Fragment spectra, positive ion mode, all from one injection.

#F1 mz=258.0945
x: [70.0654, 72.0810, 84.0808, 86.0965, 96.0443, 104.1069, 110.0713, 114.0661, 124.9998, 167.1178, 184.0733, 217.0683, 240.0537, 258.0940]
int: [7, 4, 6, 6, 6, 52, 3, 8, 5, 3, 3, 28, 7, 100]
assignment: ["C4H8N+ (C5H9NaO6 lost)", "C4H10N+ (C5H7NaO6 lost)", "C5H10N+ (C4H7NaO6 lost)", "C5H12N+ (C4H5NaO6 lost)", "C5H6NO+ (C4H11NaO5 lost)", "C5H14NO+ (C4H3NaO5 lost)", null, null, null, null, null, "C7H14NaO6+ (C2H3N lost)", null, "C9H17NNaO6+ (precursor)"]
Call: Likely formula C9H17NO6 ([M+Na]+, ion C9H17NNaO6+). Class: Organooxygen compounds. Another ion of the same compound would help confirm this. Confidence 0.92. Elutes at 17 s.

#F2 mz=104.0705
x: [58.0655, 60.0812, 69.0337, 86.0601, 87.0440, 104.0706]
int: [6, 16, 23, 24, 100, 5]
assignment: [null, "C3H10N+ (CO2 lost)", "C4H5O+ (H2O + NH3 lost)", "C4H8NO+ (H2O lost)", "C4H7O2+ (NH3 lost)", "C4H10NO2+ (precursor)"]
Call: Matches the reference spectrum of gamma-Aminobutyric acid. Formula C4H9NO2, ion [M+H]+, structure NCCCC(=O)O. Alternative with the same formula: 3-aminoisobutanoic acid (CC(CN)C(=O)O). Compound class: Organic acids and derivatives / Carboxylic acids and derivatives. Elutes at 17 s.

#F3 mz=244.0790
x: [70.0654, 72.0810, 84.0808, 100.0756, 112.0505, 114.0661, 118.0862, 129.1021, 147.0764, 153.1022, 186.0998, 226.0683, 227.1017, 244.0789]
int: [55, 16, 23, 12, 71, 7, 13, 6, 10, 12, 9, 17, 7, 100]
assignment: ["C4H8N+ (C4H7NaO6 lost)", "C4H10N+ (C4H5NaO6 lost)", "C5H10N+ (C3H5NaO6 lost)", "C5H10NO+ (C3H5NaO5 lost)", null, null, "C5H12NO2+ (C3H3NaO4 lost)", null, null, null, null, "C8H13NNaO5+ (H2O lost)", null, "C8H15NNaO6+ (precursor)"]
Call: Likely formula C8H15NO6 ([M+Na]+, ion C8H15NNaO6+). Class: Organooxygen compounds. Confidence 0.95. Elutes at 18 s.
Candidates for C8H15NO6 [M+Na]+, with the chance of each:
- 0.47 N-acetylglucosamine, CC(=O)NC1C(O)OC(CO)C(O)C1O
- 0.07 N-Acetyl-D-Mannosamine, CC(=O)NC(C=O)C(O)C(O)C(O)CO
- 0.07 CN(C=O)C1C(O)OC(CO)C(O)C1O
- 0.39 other

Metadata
Species: Mus musculus
Acquired on: Q Exactive
Preparation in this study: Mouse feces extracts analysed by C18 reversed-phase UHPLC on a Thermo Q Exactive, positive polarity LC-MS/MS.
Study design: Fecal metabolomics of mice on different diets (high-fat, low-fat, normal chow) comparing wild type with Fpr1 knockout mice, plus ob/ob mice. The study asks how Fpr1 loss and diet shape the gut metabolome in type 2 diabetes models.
Genotype: ob/ob leptin-deficient
Medium: normal chow diet
Material: feces
Project: SEED - Fpr1
